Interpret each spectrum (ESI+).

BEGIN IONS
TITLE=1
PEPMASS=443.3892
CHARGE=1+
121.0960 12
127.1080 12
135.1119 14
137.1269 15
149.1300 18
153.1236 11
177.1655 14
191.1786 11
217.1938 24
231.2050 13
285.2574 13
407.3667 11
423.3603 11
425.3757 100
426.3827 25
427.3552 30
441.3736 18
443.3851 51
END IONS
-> Composition C30H51O2+; not identified further. Class: Prenol lipids. Retention 331 s.
Possible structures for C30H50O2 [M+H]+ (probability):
  Faradiol, CC1=CCC2(C)C(O)CC3(C)C(CCC4C5(C)CCC(O)C(C)(C)C5CCC43C)C2C1C (0.07)
  3-epi-glochidiol, C=C(C)C1CCC2(C)CCC3(C)C(CCC4C5(C)C(O)CC(O)C(C)(C)C5CCC43C)C12 (0.05)
  Calenduladiol, C=C(C)C1CCC2(C)C(O)CC3(C)C(CCC4C5(C)CCC(O)C(C)(C)C5CCC43C)C12 (0.05)
  something else (0.83)
Peak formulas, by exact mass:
  191.1786 C14H23+
  217.1938 C16H25+
  285.2574 C21H33+
  407.3667 C30H47+ (2 H2O lost)
  425.3757 C30H49O+ (H2O lost)
  427.3552 C29H47O2+ (CH4 lost)
  443.3851 C30H51O2+ (precursor)

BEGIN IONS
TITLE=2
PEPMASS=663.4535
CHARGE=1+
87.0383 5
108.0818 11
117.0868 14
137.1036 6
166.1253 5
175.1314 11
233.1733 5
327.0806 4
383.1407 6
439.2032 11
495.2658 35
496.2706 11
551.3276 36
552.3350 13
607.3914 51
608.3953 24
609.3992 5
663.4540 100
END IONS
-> [M+H]+ of C42H63O4P. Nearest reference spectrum Tris(2,4-di-tert-butylphenyl)phosphate, CC(C)(C)c1ccc(OP(=O)(Oc2ccc(C(C)(C)C)cc2C(C)(C)C)Oc2ccc(C(C)(C)C)cc2C(C)(C)C)c(C(C)(C)C)c1; the fit is partial, so an isomer is as likely. Retention 383 s.
Peak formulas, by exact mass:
  383.1407 C22H24O4P+
  439.2032 C26H32O4P+
  495.2658 C30H40O4P+
  551.3276 C34H48O4P+
  607.3914 C38H56O4P+ (C4H8 lost)
  663.4540 C42H64O4P+ (precursor)

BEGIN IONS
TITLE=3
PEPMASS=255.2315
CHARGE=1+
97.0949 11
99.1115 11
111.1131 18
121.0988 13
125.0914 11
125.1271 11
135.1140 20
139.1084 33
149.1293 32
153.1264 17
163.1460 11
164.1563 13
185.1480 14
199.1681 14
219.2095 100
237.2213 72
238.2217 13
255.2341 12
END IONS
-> Composition C16H31O2+; not identified further. Retention 310 s.
Peak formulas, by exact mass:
  153.1264 C10H17O+
  199.1681 C12H23O2+ (C4H8 lost)
  219.2095 C16H27+ (2 H2O lost)
  237.2213 C16H29O+ (H2O lost)

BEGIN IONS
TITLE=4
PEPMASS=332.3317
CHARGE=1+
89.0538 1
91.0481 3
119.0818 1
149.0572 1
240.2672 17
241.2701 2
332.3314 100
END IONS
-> Benzyl-dimethyl-tetradecylammonium, CCCCCCCCCCCCCC[N+](C)(C)Cc1ccccc1 or a close isomer (C23H42N, [M]+). Class: Benzene and substituted derivatives. Retention 302 s.
Possible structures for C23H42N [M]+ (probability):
  Benzyl-dimethyl-tetradecylammonium, CCCCCCCCCCCCCC[N+](C)(C)Cc1ccccc1 (0.96)
  something else (0.04)
Peak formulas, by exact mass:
  240.2672 C16H34N+ (C7H8 lost)
  332.3314 C23H42N+ (precursor)

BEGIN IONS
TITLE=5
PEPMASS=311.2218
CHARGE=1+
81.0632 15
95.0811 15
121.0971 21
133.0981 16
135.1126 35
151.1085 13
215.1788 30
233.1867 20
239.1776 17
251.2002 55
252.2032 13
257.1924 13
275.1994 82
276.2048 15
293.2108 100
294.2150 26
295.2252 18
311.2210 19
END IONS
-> Composition C18H31O4+; not identified further. Retention 244 s.
Peak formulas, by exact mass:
  215.1788 C16H23+ (C2H8O4 lost)
  233.1867 C16H25O+ (C2H6O3 lost)
  239.1776 C18H23+ (H8O4 lost)
  251.2002 C16H27O2+ (C2H4O2 lost)
  275.1994 C18H27O2+ (2 H2O lost)
  293.2108 C18H29O3+ (H2O lost)
  311.2210 C18H31O4+ (precursor)

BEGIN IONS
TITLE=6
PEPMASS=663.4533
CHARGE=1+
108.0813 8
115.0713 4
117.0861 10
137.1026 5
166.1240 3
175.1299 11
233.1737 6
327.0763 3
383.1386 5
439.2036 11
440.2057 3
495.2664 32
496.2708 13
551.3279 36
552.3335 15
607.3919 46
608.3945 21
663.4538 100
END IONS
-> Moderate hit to Tris(2,4-di-tert-butylphenyl)phosphate, CC(C)(C)c1ccc(OP(=O)(Oc2ccc(C(C)(C)C)cc2C(C)(C)C)Oc2ccc(C(C)(C)C)cc2C(C)(C)C)c(C(C)(C)C)c1; C42H63O4P as [M+H]+. The formula is firmer than the structure. Compound class: Organic acids and derivatives / Organic phosphoric acids and derivatives. Retention 384 s.
Peak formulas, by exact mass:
  383.1386 C22H24O4P+
  439.2036 C26H32O4P+
  495.2664 C30H40O4P+
  551.3279 C34H48O4P+
  607.3919 C38H56O4P+ (C4H8 lost)
  663.4538 C42H64O4P+ (precursor)

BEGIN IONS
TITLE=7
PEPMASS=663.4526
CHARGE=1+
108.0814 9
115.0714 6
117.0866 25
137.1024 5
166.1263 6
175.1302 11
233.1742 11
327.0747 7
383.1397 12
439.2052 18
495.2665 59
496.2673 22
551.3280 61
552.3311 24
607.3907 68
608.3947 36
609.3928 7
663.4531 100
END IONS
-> C42H63O4P, [M+H]+: Tris(2,4-di-tert-butylphenyl)phosphate or an isomer (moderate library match). CC(C)(C)c1ccc(OP(=O)(Oc2ccc(C(C)(C)C)cc2C(C)(C)C)Oc2ccc(C(C)(C)C)cc2C(C)(C)C)c(C(C)(C)C)c1. (Organic acids and derivatives / Organic phosphoric acids and derivatives). Retention 385 s.
Peak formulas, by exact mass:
  327.0747 C18H16O4P+
  383.1397 C22H24O4P+
  439.2052 C26H32O4P+
  495.2665 C30H40O4P+
  551.3280 C34H48O4P+
  607.3907 C38H56O4P+ (C4H8 lost)
  663.4531 C42H64O4P+ (precursor)

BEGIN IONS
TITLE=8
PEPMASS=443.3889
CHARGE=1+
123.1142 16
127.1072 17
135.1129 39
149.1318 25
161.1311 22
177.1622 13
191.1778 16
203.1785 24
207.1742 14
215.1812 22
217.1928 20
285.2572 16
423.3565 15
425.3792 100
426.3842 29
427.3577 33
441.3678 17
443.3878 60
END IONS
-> Composition C30H51O2+; not identified further. Class: Prenol lipids. Retention 332 s.
Possible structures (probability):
  Protopanaxadiol, CC(C)=CCCC(C)(O)C1CCC2(C)C1C(O)CC1C3(C)CCC(O)C(C)(C)C3CCC12C as [M+H-H2O]+ (0.07)
  Betulin, C=C(C)C1CCC2(CO)CCC3(C)C(CCC4C5(C)CCC(O)C(C)(C)C5CCC43C)C12 as [M+H]+ (0.04)
  3-epi-glochidiol, C=C(C)C1CCC2(C)CCC3(C)C(CCC4C5(C)C(O)CC(O)C(C)(C)C5CCC43C)C12 as [M+H]+ (0.03)
  something else (0.86)
Peak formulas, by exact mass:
  149.1318 C11H17+
  161.1311 C12H17+
  177.1622 C13H21+
  191.1778 C14H23+
  203.1785 C15H23+
  207.1742 C14H23O+
  217.1928 C16H25+
  285.2572 C21H33+
  425.3792 C30H49O+ (H2O lost)
  427.3577 C29H47O2+ (CH4 lost)
  443.3878 C30H51O2+ (precursor)

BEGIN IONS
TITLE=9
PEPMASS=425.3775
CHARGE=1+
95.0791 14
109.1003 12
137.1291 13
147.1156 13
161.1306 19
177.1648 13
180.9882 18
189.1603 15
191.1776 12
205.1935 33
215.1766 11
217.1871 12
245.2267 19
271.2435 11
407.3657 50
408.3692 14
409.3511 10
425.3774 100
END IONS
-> Composition C30H49O+; not identified further. Retention 350 s.
Peak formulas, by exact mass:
  109.1003 C8H13+
  147.1156 C11H15+
  161.1306 C12H17+
  177.1648 C13H21+
  191.1776 C14H23+
  205.1935 C15H25+
  215.1766 C16H23+
  245.2267 C18H29+
  271.2435 C20H31+
  407.3657 C30H47+ (H2O lost)
  425.3774 C30H49O+ (precursor)

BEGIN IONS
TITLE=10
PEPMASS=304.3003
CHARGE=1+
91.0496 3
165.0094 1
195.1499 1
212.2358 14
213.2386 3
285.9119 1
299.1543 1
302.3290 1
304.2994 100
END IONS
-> Benzododecinium, CCCCCCCCCCCC[N+](C)(C)Cc1ccccc1 or a close isomer (C21H38N, [M]+). Class: Benzene and substituted derivatives. Retention 271 s.
Possible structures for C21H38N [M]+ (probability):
  Benzododecinium, CCCCCCCCCCCC[N+](C)(C)Cc1ccccc1 (0.93)
  something else (0.07)
Peak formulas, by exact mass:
  212.2358 C14H30N+ (C7H8 lost)
  304.2994 C21H38N+ (precursor)

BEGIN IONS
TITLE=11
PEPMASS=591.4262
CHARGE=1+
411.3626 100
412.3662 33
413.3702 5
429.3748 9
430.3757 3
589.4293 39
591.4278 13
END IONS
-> Likely formula C35H58O7 ([M+H]+, ion C35H59O7+). Retention 315 s.
Possible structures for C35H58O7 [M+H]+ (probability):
  CCC(CCC(C)C1CCC2C3C(=O)C=C4CC(OC5OC(CO)C(O)C(O)C5O)CCC4(C)C3CCC12C)C(C)C (0.47)
  something else (0.53)
Peak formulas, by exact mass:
  411.3626 C29H47O+
  429.3748 C29H49O2+
  591.4278 C35H59O7+ (precursor)

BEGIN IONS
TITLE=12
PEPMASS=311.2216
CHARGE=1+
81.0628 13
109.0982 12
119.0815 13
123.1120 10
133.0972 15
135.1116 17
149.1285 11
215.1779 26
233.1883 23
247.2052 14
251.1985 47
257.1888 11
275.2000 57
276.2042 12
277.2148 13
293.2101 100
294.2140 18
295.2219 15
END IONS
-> Composition C18H31O4+; not identified further. Retention 244 s.
Peak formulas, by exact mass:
  215.1779 C16H23+ (C2H8O4 lost)
  233.1883 C16H25O+ (C2H6O3 lost)
  247.2052 C17H27O+ (CH2O2 + H2O lost)
  251.1985 C16H27O2+ (C2H4O2 lost)
  257.1888 C18H25O+ (3 H2O lost)
  275.2000 C18H27O2+ (2 H2O lost)
  293.2101 C18H29O3+ (H2O lost)

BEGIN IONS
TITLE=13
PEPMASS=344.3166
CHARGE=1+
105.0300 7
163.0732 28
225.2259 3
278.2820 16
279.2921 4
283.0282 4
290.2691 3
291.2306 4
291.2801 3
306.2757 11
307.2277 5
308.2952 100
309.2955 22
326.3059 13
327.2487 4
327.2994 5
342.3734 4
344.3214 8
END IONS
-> Likely formula C20H41NO3 ([M+H]+, ion C20H42NO3+). Retention 252 s.
Peak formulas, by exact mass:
  278.2820 C19H36N+ (CH6O3 lost)
  308.2952 C20H38NO+ (2 H2O lost)
  326.3059 C20H40NO2+ (H2O lost)

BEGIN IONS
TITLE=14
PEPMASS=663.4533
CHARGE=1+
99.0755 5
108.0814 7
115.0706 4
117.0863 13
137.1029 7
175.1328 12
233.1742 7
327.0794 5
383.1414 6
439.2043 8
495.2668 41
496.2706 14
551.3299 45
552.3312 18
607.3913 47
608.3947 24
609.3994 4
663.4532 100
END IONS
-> Tentative: Tris(2,4-di-tert-butylphenyl)phosphate (C42H63O4P, [M+H]+), c1(OP(=O)(Oc2ccc(C(C)(C)C)cc2C(C)(C)C)Oc2ccc(C(C)(C)C)cc2C(C)(C)C)ccc(C(C)(C)C)cc1C(C)(C)C, or a close isomer. Belongs to Organic acids and derivatives / Organic phosphoric acids and derivatives. Retention 385 s.
Peak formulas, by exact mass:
  383.1414 C22H24O4P+
  439.2043 C26H32O4P+
  495.2668 C30H40O4P+
  551.3299 C34H48O4P+
  607.3913 C38H56O4P+ (C4H8 lost)
  663.4532 C42H64O4P+ (precursor)

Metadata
Organism or sample type: Homo sapiens
Mass spectrometer: maXis
Sample: clinical group: healthy; material: skin
Data set: DrugMetabolism
Tags: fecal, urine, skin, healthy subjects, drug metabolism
